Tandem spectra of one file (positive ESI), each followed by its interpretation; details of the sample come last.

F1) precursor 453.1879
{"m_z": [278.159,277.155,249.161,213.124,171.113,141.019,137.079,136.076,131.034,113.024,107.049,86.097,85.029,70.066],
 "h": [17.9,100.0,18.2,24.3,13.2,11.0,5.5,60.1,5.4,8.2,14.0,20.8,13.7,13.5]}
Ion C21H29N2O9+, likely [M+H]+ of C21H28N2O9; structure open. Estimated probability 0.97. Elutes at 1.8 min.
Assigned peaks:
277.155 = C15H21N2O3+
249.161 = C14H21N2O2+
213.124 = C10H17N2O3+
171.113 = C8H15N2O2+
141.019 = C6H5O4+
136.076 = C8H10NO+
131.034 = C5H7O4+
113.024 = C5H5O3+
107.049 = C7H7O+
86.097 = C5H12N+
85.029 = C4H5O2+
70.066 = C4H8N+
Chance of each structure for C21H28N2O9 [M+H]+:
CC(C)CC1NC(=O)C(Cc2ccc(OC3OC(C(=O)O)C(O)C(O)C3O)cc2)NC1=O (in silico), p=0.16
CCC(C)C1NC(=O)C(Cc2ccc(OC3OC(C(=O)O)C(O)C(O)C3O)cc2)NC1=O (in silico), p=0.05
none of these, p=0.79

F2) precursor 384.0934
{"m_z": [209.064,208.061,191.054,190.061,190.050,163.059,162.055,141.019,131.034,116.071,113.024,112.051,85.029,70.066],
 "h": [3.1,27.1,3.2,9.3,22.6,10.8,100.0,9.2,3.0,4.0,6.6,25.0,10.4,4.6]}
Ion C16H18NO10+, likely [M+H]+ of C16H17NO10; structure open. Class: Organooxygen compounds. Estimated probability 0.97. Elutes at 1.8 min.
Assigned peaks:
208.061 = C10H10NO4+
190.050 = C10H8NO3+
162.055 = C9H8NO2+
141.019 = C6H5O4+
116.071 = C5H10NO2+
113.024 = C5H5O3+
85.029 = C4H5O2+
70.066 = C4H8N+

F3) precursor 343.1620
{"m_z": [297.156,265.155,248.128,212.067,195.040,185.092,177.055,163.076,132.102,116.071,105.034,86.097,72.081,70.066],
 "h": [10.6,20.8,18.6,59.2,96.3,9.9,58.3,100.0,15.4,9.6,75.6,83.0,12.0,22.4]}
Ion C14H23N4O6+, likely [M+H]+ of C14H22N4O6; structure open. Estimated probability 0.95. Elutes at 1.8 min.
Assigned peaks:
297.156 = C13H21N4O4+ (CH2O2 lost)
248.128 = C12H16N4O2+•
212.067 = C8H10N3O4+
195.040 = C8H7N2O4+
185.092 = C8H13N2O3+
177.055 = C10H9O3+
163.076 = C10H11O2+
132.102 = C6H14NO2+
116.071 = C5H10NO2+
105.034 = C7H5O+
86.097 = C5H12N+
72.081 = C4H10N+
70.066 = C4H8N+

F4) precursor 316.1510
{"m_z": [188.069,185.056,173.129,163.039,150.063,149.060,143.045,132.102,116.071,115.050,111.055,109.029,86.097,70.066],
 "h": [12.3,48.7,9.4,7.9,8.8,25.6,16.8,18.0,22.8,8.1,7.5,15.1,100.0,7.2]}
Tentative composition C13H22N3O6+. Estimated probability 0.70. Elutes at 1.8 min.
Assigned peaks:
185.056 = C7H9N2O4+
173.129 = C8H17N2O2+
163.039 = C9H7O3+
149.060 = C9H9O2+
143.045 = C5H7N2O3+
132.102 = C6H14NO2+
116.071 = C5H10NO2+
115.050 = C4H7N2O2+
111.055 = C5H7N2O+
109.029 = C6H5O2+
86.097 = C5H12N+
70.066 = C4H8N+

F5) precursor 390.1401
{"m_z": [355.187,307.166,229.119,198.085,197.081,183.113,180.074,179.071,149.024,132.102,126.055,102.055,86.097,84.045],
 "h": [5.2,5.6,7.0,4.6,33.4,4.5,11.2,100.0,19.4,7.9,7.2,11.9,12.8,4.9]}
Ion C16H24NO10+, likely [M+NH4]+ of C16H20O10; structure open. Estimated probability 0.98. Elutes at 1.8 min.
Assigned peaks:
197.081 = C10H13O4+
179.071 = C10H11O3+
149.024 = C8H5O3+

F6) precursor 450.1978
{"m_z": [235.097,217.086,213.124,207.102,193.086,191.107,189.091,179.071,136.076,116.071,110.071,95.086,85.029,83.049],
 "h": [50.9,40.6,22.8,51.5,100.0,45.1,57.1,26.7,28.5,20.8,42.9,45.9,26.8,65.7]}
Tentative composition C19H32NO11+. Estimated probability 0.83. Elutes at 1.8 min.
Assigned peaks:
235.097 = C13H15O4+
217.086 = C13H13O3+
207.102 = C12H15O3+
193.086 = C11H13O3+
191.107 = C12H15O2+
189.091 = C12H13O2+
179.071 = C10H11O3+
95.086 = C7H11+
85.029 = C4H5O2+
83.049 = C5H7O+

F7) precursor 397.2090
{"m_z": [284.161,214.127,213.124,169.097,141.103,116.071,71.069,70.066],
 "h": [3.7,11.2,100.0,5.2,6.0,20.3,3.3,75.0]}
Ion C18H29N4O6+, likely [M+H]+ of C18H28N4O6; structure open. Class: Polypeptides. Estimated probability 1.00. Elutes at 1.9 min.
Assigned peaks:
213.124 = C10H17N2O3+
169.097 = C8H13N2O2+
141.103 = C7H13N2O+
116.071 = C5H10NO2+
70.066 = C4H8N+
Chance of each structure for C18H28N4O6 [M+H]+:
CC(=O)NC(C)C(=O)NC(C)C(=O)N1CCCC1C(=O)N1CCCC1C(=O)O (in silico), p=0.13
none of these, p=0.87

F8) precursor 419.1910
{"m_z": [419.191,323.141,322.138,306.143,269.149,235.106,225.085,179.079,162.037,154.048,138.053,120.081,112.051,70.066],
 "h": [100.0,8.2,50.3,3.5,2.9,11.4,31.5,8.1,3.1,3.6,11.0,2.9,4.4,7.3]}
Ion C18H28N4NaO6+, likely [M+Na]+ of C18H28N4O6; structure open. Estimated probability 0.95. Elutes at 1.9 min.
Assigned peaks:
419.191 = precursor
322.138 = C13H21N3NaO5+ (C5H7NO lost)
306.143 = C13H21N3NaO4+
269.149 = C13H21N2O4+
235.106 = C10H16N2NaO3+
225.085 = C8H14N2NaO4+
179.079 = C7H12N2NaO2+
162.037 = C3H9NNaO5+
154.048 = C5H9NNaO3+
138.053 = C5H9NNaO2+
120.081 = C8H10N+
112.051 = C4H6N3O+
70.066 = C4H8N+

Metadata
Species: Mus musculus
Acquired on: Q Exactive
Preparation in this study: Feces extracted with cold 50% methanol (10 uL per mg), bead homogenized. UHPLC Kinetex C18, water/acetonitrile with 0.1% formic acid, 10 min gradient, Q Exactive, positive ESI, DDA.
Method: C18 positive mode DDA Q Exactive
Material: feces
Project: Maternal Infant Mouse Antibiotics
